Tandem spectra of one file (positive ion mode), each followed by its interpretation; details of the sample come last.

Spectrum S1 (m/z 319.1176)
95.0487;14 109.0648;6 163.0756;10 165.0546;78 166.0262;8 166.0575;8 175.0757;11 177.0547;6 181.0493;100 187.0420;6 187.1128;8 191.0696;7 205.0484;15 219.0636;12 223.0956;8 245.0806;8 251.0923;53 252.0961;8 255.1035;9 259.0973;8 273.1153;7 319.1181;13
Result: Formula C17H18O6, ion [M+H]+. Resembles Dechlorogriseofulvin (COC1=CC(=O)CC(C)C12Oc1cc(OC)cc(OC)c1C2=O) but not peak for peak; possibly an isomer. RT 3.8 min.
Assigned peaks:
  163.0756: C10H11O2+
  165.0546: C9H9O3+
  181.0493: C9H9O4+
  219.0636: C12H11O4+
  223.0956: C12H15O4+ (loss of C5H4O2)
  251.0923: C13H15O5+ (loss of C4H4O)
  259.0973: C15H15O4+ (loss of C2H4O2)
  319.1181: C17H19O6+ precursor

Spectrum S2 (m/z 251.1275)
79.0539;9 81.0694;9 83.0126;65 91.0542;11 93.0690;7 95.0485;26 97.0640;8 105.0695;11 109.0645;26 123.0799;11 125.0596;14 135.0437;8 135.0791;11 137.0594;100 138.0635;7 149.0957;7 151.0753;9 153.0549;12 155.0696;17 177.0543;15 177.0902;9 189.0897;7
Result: Ion formula C14H19O4+; adduct and structure open. RT 3.8 min.
Assigned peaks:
  79.0539: C6H7+
  81.0694: C6H9+
  83.0126: C4H3O2+
  91.0542: C7H7+
  93.0690: C7H9+
  95.0485: C6H7O+
  97.0640: C6H9O+
  105.0695: C8H9+
  109.0645: C7H9O+
  125.0596: C7H9O2+
  135.0437: C8H7O2+
  149.0957: C10H13O+
  151.0753: C9H11O2+
  153.0549: C8H9O3+ (loss of C6H10O)
  155.0696: C8H11O3+ (loss of C6H8O)
  177.0543: C10H9O3+ (loss of C4H10O)
  177.0902: C11H13O2+ (loss of C3H6O2)
  189.0897: C12H13O2+ (loss of C2H6O2)

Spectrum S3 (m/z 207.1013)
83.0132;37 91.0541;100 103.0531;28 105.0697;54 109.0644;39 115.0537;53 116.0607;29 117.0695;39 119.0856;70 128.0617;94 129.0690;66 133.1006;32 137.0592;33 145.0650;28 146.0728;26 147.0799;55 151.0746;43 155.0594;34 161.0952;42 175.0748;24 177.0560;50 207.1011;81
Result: Ion formula C12H15O3+; adduct and structure open. May be an in-source fragment. RT 3.8 min.
Assigned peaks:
  83.0132: C4H3O2+
  91.0541: C7H7+
  103.0531: C8H7+
  105.0697: C8H9+
  109.0644: C7H9O+ (loss of C5H6O2)
  115.0537: C9H7+ (loss of C3H8O3)
  117.0695: C9H9+ (loss of C3H6O3)
  119.0856: C9H11+ (loss of C3H4O3)
  128.0617: C10H8+•
  129.0690: C10H9+ (loss of C2H6O3)
  133.1006: C10H13+ (loss of C2H2O3)
  145.0650: C10H9O+ (loss of C2H6O2)
  146.0728: C10H10O+•
  147.0799: C10H11O+ (loss of C2H4O2)
  151.0746: C9H11O2+ (loss of C3H4O)
  161.0952: C11H13O+ (loss of CH2O2)
  175.0748: C11H11O2+ (loss of CH4O)
  207.1011: C12H15O3+ precursor

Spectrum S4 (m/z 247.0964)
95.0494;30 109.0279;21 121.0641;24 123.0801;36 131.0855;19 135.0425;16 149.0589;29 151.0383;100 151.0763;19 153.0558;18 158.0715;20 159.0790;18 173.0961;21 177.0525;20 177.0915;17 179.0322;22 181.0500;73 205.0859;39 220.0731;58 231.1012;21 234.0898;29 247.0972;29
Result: Ion formula C14H15O4+; adduct and structure open. RT 3.9 min.
Assigned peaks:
  95.0494: C6H7O+
  109.0279: C6H5O2+
  121.0641: C8H9O+
  131.0855: C10H11+
  149.0589: C9H9O2+ (loss of C5H6O2)
  151.0383: C8H7O3+ (loss of C6H8O)
  158.0715: C11H10O+•
  173.0961: C12H13O+ (loss of C2H2O3)
  177.0915: C11H13O2+ (loss of C3H2O2)
  181.0500: C9H9O4+ (loss of C5H6)
  205.0859: C12H13O3+ (loss of C2H2O)
  220.0731: C12H12O4+•
  247.0972: C14H15O4+ precursor

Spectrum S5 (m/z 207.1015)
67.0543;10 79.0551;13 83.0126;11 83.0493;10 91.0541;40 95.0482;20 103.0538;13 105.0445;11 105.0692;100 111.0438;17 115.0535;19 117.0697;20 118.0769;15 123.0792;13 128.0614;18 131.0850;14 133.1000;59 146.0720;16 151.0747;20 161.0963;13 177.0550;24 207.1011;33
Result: Ion formula C12H15O3+; adduct and structure open. May be an in-source fragment. RT 3.9 min.
Assigned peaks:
  67.0543: C5H7+
  83.0126: C4H3O2+
  83.0493: C5H7O+
  91.0541: C7H7+
  95.0482: C6H7O+
  103.0538: C8H7+
  105.0692: C8H9+
  111.0438: C6H7O2+ (loss of C6H8O)
  115.0535: C9H7+ (loss of C3H8O3)
  117.0697: C9H9+ (loss of C3H6O3)
  118.0769: C9H10+•
  128.0614: C10H8+•
  131.0850: C10H11+ (loss of C2H4O3)
  133.1000: C10H13+ (loss of C2H2O3)
  146.0720: C10H10O+•
  151.0747: C9H11O2+ (loss of C3H4O)
  161.0963: C11H13O+ (loss of CH2O2)
  177.0550: C10H9O3+ (loss of C2H6)
  207.1011: C12H15O3+ precursor

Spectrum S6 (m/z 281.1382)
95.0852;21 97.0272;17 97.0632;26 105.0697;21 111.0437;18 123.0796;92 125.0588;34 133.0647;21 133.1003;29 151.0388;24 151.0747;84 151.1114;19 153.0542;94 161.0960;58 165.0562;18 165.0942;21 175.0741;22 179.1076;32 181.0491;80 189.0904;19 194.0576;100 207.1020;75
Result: Ion formula C15H21O5+; adduct and structure open. RT 3.9 min.
Assigned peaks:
  95.0852: C7H11+
  105.0697: C8H9+
  111.0437: C6H7O2+
  125.0588: C7H9O2+
  133.0647: C9H9O+
  133.1003: C10H13+
  151.0388: C8H7O3+
  151.0747: C9H11O2+
  151.1114: C10H15O+
  153.0542: C8H9O3+
  161.0960: C11H13O+
  175.0741: C11H11O2+
  181.0491: C9H9O4+
  189.0904: C12H13O2+ (loss of C3H8O3)
  194.0576: C10H10O4+•
  207.1020: C12H15O3+ (loss of C3H6O2)

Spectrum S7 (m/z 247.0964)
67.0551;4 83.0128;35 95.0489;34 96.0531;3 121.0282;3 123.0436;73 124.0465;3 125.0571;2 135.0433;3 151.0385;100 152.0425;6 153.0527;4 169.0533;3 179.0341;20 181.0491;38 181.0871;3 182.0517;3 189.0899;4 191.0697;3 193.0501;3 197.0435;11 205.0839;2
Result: Ion formula C14H15O4+; adduct and structure open. RT 4.0 min.
Assigned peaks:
  83.0128: C4H3O2+
  95.0489: C6H7O+
  151.0385: C8H7O3+ (loss of C6H8O)
  179.0341: C9H7O4+ (loss of C5H8)
  181.0491: C9H9O4+ (loss of C5H6)
  189.0899: C12H13O2+ (loss of C2H2O2)

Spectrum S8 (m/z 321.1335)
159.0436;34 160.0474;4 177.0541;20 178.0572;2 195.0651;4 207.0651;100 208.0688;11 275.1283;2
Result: Putatively mycophenolic acid (C17H20O6, [M+H]+): COc1c(C)c2c(c(O)c1CC=C(C)CCC(=O)O)C(=O)OC2. RT 4.0 min.
Assigned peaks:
  159.0436: C10H7O2+
  177.0541: C10H9O3+
  195.0651: C10H11O4+ from *c1c(O)c2c(c(C)c1OC)COC2=O
  207.0651: C11H11O4+ from *Cc1c(O)c2c(c(C)c1OC)COC2=O
  275.1283: C16H19O4+ (loss of CH2O2)

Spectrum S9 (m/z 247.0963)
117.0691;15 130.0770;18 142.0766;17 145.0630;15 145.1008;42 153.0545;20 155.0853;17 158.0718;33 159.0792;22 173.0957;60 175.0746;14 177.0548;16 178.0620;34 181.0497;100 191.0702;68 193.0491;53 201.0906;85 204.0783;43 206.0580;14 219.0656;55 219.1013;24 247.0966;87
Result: Ion formula C14H15O4+; adduct and structure open. RT 4.1 min.
Assigned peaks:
  117.0691: C9H9+
  130.0770: C10H10+•
  142.0766: C11H10+•
  145.1008: C11H13+
  153.0545: C8H9O3+ (loss of C6H6O)
  155.0853: C12H11+ (loss of C2H4O4)
  158.0718: C11H10O+•
  159.0792: C11H11O+ (loss of C3H4O3)
  173.0957: C12H13O+ (loss of C2H2O3)
  175.0746: C11H11O2+ (loss of C3H4O2)
  177.0548: C10H9O3+ (loss of C4H6O)
  178.0620: C10H10O3+•
  181.0497: C9H9O4+ (loss of C5H6)
  191.0702: C11H11O3+ (loss of C3H4O)
  193.0491: C10H9O4+ (loss of C4H6)
  201.0906: C13H13O2+ (loss of CH2O2)
  204.0783: C12H12O3+•
  206.0580: C11H10O4+•
  219.0656: C12H11O4+ (loss of C2H4)
  219.1013: C13H15O3+ (loss of CO)
  247.0966: C14H15O4+ precursor

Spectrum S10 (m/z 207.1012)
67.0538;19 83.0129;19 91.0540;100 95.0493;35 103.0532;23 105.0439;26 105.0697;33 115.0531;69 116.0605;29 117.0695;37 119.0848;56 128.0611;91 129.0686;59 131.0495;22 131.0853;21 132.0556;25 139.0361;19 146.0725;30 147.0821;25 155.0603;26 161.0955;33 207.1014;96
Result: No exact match. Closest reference: acremine A, CC(C)(O)C=CC1=CC(=O)C(C)(O)CC1O ([M+H-H2O]+ 209.1172), shifted by -2.0157 (-H2). That gives C12H15O3+. The formula is firmer than the structure. RT 4.2 min.
Assigned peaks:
  91.0540: C7H7+
  95.0493: C6H7O+
  103.0532: C8H7+
  105.0697: C8H9+
  115.0531: C9H7+ (loss of C3H8O3)
  117.0695: C9H9+ (loss of C3H6O3)
  119.0848: C9H11+ (loss of C3H4O3)
  128.0611: C10H8+•
  129.0686: C10H9+ (loss of C2H6O3)
  131.0495: C9H7O+ (loss of C3H8O2)
  131.0853: C10H11+ (loss of C2H4O3)
  132.0556: C9H8O+•
  146.0725: C10H10O+•
  161.0955: C11H13O+ (loss of CH2O2)
  207.1014: C12H15O3+ precursor

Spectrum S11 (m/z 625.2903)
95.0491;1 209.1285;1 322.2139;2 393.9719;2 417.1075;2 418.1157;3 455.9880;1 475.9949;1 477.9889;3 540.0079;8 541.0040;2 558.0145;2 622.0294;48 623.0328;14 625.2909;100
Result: No confident match or formula. RT 4.2 min.

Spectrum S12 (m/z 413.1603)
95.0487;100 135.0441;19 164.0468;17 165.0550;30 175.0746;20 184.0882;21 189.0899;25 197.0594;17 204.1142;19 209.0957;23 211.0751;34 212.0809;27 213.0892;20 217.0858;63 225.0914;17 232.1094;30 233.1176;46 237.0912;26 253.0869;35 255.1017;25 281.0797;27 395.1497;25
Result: Ion formula C23H25O7+; adduct and structure open. RT 4.2 min.
Assigned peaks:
  95.0487: C6H7O+
  135.0441: C8H7O2+
  164.0468: C9H8O3+•
  165.0550: C9H9O3+
  175.0746: C11H11O2+
  184.0882: C13H12O+•
  189.0899: C12H13O2+
  197.0594: C13H9O2+
  204.1142: C13H16O2+•
  209.0957: C15H13O+
  211.0751: C14H11O2+
  217.0858: C13H13O3+
  225.0914: C15H13O2+
  232.1094: C14H16O3+•
  233.1176: C14H17O3+
  237.0912: C16H13O2+
  255.1017: C16H15O3+
  281.0797: C17H13O4+
  395.1497: C23H23O6+ (loss of H2O)

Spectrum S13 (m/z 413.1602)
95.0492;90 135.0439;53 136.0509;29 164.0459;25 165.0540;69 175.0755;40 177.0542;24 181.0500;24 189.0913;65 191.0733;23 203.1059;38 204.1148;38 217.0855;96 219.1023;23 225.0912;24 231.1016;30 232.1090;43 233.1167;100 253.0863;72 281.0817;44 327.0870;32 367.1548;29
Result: Ion formula C23H25O7+; adduct and structure open. RT 4.3 min.
Assigned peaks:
  95.0492: C6H7O+
  135.0439: C8H7O2+
  136.0509: C8H8O2+•
  164.0459: C9H8O3+•
  165.0540: C9H9O3+
  175.0755: C11H11O2+
  177.0542: C10H9O3+
  181.0500: C9H9O4+
  189.0913: C12H13O2+
  203.1059: C13H15O2+
  204.1148: C13H16O2+•
  217.0855: C13H13O3+
  219.1023: C13H15O3+
  225.0912: C15H13O2+
  231.1016: C14H15O3+
  232.1090: C14H16O3+•
  233.1167: C14H17O3+
  253.0863: C16H13O3+
  281.0817: C17H13O4+
  327.0870: C18H15O6+ (loss of C5H10O)
  367.1548: C22H23O5+ (loss of CH2O2)

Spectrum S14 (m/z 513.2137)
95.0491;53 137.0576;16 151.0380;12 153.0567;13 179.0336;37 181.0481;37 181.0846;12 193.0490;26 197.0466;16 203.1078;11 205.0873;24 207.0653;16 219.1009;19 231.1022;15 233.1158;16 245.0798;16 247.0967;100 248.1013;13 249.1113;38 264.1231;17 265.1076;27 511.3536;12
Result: Ion formula C28H33O9+; adduct and structure open. RT 4.4 min.
Assigned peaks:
  95.0491: C6H7O+
  151.0380: C8H7O3+
  179.0336: C9H7O4+
  181.0481: C9H9O4+
  181.0846: C10H13O3+
  193.0490: C10H9O4+
  207.0653: C11H11O4+
  219.1009: C13H15O3+
  231.1022: C14H15O3+
  233.1158: C14H17O3+
  245.0798: C14H13O4+
  247.0967: C14H15O4+
  249.1113: C14H17O4+
  265.1076: C14H17O5+
Ranked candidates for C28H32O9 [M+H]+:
  Bisvertinolone, CC=CC=CC(=O)C1=C(O)C2(C)C3C(C(=O)C=CC=CC)=C(O)C(C)=C(O)C3(C)OC2(O)C(C)(O)C1=O 0.29
  something else 0.71

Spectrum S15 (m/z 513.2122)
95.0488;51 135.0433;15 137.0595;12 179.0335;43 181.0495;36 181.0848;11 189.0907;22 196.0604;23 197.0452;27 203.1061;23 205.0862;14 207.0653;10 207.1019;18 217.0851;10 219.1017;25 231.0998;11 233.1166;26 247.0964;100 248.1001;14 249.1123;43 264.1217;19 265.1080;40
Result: Ion formula C28H33O9+; adduct and structure open. RT 4.5 min.
Assigned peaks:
  95.0488: C6H7O+
  135.0433: C8H7O2+
  179.0335: C9H7O4+
  181.0495: C9H9O4+
  181.0848: C10H13O3+
  189.0907: C12H13O2+
  203.1061: C13H15O2+
  205.0862: C12H13O3+
  207.0653: C11H11O4+
  207.1019: C12H15O3+
  217.0851: C13H13O3+
  219.1017: C13H15O3+
  231.0998: C14H15O3+
  233.1166: C14H17O3+
  247.0964: C14H15O4+
  249.1123: C14H17O4+
  265.1080: C14H17O5+
Ranked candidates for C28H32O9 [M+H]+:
  Bisvertinolone, CC=CC=CC(=O)C1=C(O)C2(C)C3C(C(=O)C=CC=CC)=C(O)C(C)=C(O)C3(C)OC2(O)C(C)(O)C1=O 0.29
  something else 0.71

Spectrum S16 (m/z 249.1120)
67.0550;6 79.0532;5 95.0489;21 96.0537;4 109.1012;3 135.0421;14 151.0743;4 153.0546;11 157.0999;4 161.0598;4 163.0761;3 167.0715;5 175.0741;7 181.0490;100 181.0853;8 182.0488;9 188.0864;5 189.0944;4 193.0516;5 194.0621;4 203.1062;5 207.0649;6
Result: Ion formula C14H17O4+; adduct and structure open. RT 4.5 min.
Assigned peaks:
  67.0550: C5H7+
  79.0532: C6H7+
  95.0489: C6H7O+
  151.0743: C9H11O2+ (loss of C5H6O2)
  153.0546: C8H9O3+ (loss of C6H8O)
  175.0741: C11H11O2+ (loss of C3H6O2)
  181.0490: C9H9O4+ (loss of C5H8)
  181.0853: C10H13O3+ (loss of C4H4O)
  203.1062: C13H15O2+ (loss of CH2O2)
  207.0649: C11H11O4+ (loss of C3H6)

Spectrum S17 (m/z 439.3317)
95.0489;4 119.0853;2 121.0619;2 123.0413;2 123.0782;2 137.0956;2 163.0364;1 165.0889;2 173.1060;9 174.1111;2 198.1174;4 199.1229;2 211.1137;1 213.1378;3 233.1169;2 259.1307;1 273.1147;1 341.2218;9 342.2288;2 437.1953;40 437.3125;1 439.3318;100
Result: Not annotated. RT 4.5 min.

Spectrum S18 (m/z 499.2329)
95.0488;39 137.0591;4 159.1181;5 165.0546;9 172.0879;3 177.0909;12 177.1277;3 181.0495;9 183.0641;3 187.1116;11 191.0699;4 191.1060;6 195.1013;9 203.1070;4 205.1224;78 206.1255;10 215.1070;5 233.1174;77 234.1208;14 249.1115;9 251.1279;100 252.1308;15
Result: Ion formula C28H35O8+; adduct and structure open. RT 4.6 min.
Assigned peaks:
  95.0488: C6H7O+
  165.0546: C9H9O3+
  177.0909: C11H13O2+
  181.0495: C9H9O4+
  187.1116: C13H15O+
  191.1060: C12H15O2+
  195.1013: C11H15O3+
  203.1070: C13H15O2+
  205.1224: C13H17O2+
  215.1070: C14H15O2+
  233.1174: C14H17O3+
  249.1115: C14H17O4+
  251.1279: C14H19O4+
Ranked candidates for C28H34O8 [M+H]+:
  Bisvertinol, CC=CC=CC(=O)C1=C(O)C2(C)C3C(C(=O)C=CC=CC)=C(O)C(C)=C(O)C3(C)OC2(O)C(C)(O)C1 0.21
  CC=CC=CC(O)=C1C(=O)C(C)=C(O)C2(C)OC3(O)C(C)(O)CC4=C(OC(C=CC)CC4=O)C3(C)C12 0.08
  something else 0.71

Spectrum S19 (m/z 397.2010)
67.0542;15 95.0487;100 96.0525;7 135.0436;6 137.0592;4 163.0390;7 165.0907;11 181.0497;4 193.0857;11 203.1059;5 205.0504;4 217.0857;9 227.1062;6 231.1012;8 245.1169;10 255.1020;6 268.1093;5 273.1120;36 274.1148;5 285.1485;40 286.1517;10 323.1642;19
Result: Best ion formula, uncertain: C24H29O5+. RT 4.6 min.
Assigned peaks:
  67.0542: C5H7+
  95.0487: C6H7O+
  135.0436: C8H7O2+
  163.0390: C9H7O3+
  165.0907: C10H13O2+
  181.0497: C9H9O4+
  193.0857: C11H13O3+
  203.1059: C13H15O2+
  217.0857: C13H13O3+
  227.1062: C15H15O2+
  231.1012: C14H15O3+
  245.1169: C15H17O3+
  255.1020: C16H15O3+
  273.1120: C16H17O4+
  285.1485: C18H21O3+
  323.1642: C21H23O3+ (loss of C3H6O2)

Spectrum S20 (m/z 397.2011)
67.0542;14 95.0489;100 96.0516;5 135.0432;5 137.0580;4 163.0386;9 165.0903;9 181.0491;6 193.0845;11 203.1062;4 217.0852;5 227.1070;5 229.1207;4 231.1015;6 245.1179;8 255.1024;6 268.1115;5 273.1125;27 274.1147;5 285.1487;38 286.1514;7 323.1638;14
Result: Best ion formula, uncertain: C24H29O5+. RT 4.6 min.
Assigned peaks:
  67.0542: C5H7+
  95.0489: C6H7O+
  135.0432: C8H7O2+
  163.0386: C9H7O3+
  165.0903: C10H13O2+
  181.0491: C9H9O4+
  193.0845: C11H13O3+
  217.0852: C13H13O3+
  227.1070: C15H15O2+
  229.1207: C15H17O2+
  231.1015: C14H15O3+
  245.1179: C15H17O3+
  255.1024: C16H15O3+
  273.1125: C16H17O4+
  285.1487: C18H21O3+
  323.1638: C21H23O3+ (loss of C3H6O2)

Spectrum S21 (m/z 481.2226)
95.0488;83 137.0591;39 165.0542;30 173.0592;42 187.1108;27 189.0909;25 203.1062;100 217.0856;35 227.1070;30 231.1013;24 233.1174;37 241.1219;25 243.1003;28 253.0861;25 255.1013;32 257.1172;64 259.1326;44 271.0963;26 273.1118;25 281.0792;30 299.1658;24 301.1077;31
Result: Ion formula C28H33O7+; adduct and structure open. RT 4.7 min.
Assigned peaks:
  95.0488: C6H7O+
  165.0542: C9H9O3+
  173.0592: C11H9O2+
  187.1108: C13H15O+
  189.0909: C12H13O2+
  203.1062: C13H15O2+
  217.0856: C13H13O3+
  227.1070: C15H15O2+
  231.1013: C14H15O3+
  233.1174: C14H17O3+
  241.1219: C16H17O2+
  243.1003: C15H15O3+
  253.0861: C16H13O3+
  255.1013: C16H15O3+
  257.1172: C16H17O3+
  259.1326: C16H19O3+
  271.0963: C16H15O4+
  273.1118: C16H17O4+
  281.0792: C17H13O4+
  301.1077: C17H17O5+

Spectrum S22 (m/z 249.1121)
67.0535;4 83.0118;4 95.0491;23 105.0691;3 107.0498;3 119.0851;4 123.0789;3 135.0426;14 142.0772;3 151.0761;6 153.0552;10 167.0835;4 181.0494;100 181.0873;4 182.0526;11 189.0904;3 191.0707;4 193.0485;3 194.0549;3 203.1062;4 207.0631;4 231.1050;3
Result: Ion formula C14H17O4+; adduct and structure open. May be an in-source fragment. RT 4.7 min.
Assigned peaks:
  67.0535: C5H7+
  95.0491: C6H7O+
  153.0552: C8H9O3+ (loss of C6H8O)
  181.0494: C9H9O4+ (loss of C5H8)
  191.0707: C11H11O3+ (loss of C3H6O)
  203.1062: C13H15O2+ (loss of CH2O2)

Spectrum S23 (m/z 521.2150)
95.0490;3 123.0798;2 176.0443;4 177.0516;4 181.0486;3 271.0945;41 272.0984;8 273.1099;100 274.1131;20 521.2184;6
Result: C28H34NaO8+; most likely C28H34O8 as [M+Na]+. No structure assigned. RT 4.7 min.
Assigned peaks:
  177.0516: C8H10NaO3+
  521.2184: C28H34NaO8+ precursor
Ranked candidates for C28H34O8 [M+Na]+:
  CC=CC=CC(O)=C1CC(C)(O)C2(O)OC3(C)C(O)=C(C)C(=O)C(=C(O)C=CC=CC)C3C2(C)C1=O 0.06
  CC=CC=CC(O)=C1C(=O)C(C)=C(O)C2(C)OC3(O)C(C)(O)CC4=C(OC(C=CC)CC4=O)C3(C)C12 0.04
  Bisvertinoquinol, CC=CC=CC(O)=C1C(=O)C2(C)C(=O)C(C)(O)C1C1C(C)(O)C(O)=C(C)C(=O)C12C(=O)CCC=CC 0.04
  something else 0.86

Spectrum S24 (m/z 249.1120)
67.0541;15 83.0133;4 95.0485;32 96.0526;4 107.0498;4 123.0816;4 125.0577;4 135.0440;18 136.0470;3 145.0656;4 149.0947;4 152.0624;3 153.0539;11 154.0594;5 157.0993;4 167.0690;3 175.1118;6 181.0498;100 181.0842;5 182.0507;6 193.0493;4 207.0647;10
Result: Ion formula C14H17O4+; adduct and structure open. May be an in-source fragment. RT 4.7 min.
Assigned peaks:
  67.0541: C5H7+
  83.0133: C4H3O2+
  95.0485: C6H7O+
  107.0498: C7H7O+
  135.0440: C8H7O2+
  153.0539: C8H9O3+ (loss of C6H8O)
  175.1118: C12H15O+ (loss of C2H2O3)
  181.0498: C9H9O4+ (loss of C5H8)
  193.0493: C10H9O4+ (loss of C4H8)
  207.0647: C11H11O4+ (loss of C3H6)

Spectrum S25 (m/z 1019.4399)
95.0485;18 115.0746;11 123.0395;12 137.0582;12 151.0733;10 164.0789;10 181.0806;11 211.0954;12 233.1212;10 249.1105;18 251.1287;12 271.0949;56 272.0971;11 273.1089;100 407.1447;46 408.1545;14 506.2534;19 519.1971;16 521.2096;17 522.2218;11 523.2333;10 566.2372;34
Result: Unassigned. RT 4.7 min.

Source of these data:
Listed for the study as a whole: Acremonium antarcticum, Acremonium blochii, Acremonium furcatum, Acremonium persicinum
Mass spectrometer: impact HD
Preparation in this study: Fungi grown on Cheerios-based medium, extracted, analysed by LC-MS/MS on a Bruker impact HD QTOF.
Method: LC-MS/MS, Bruker impact HD
Medium: Cheerios-based medium
Study: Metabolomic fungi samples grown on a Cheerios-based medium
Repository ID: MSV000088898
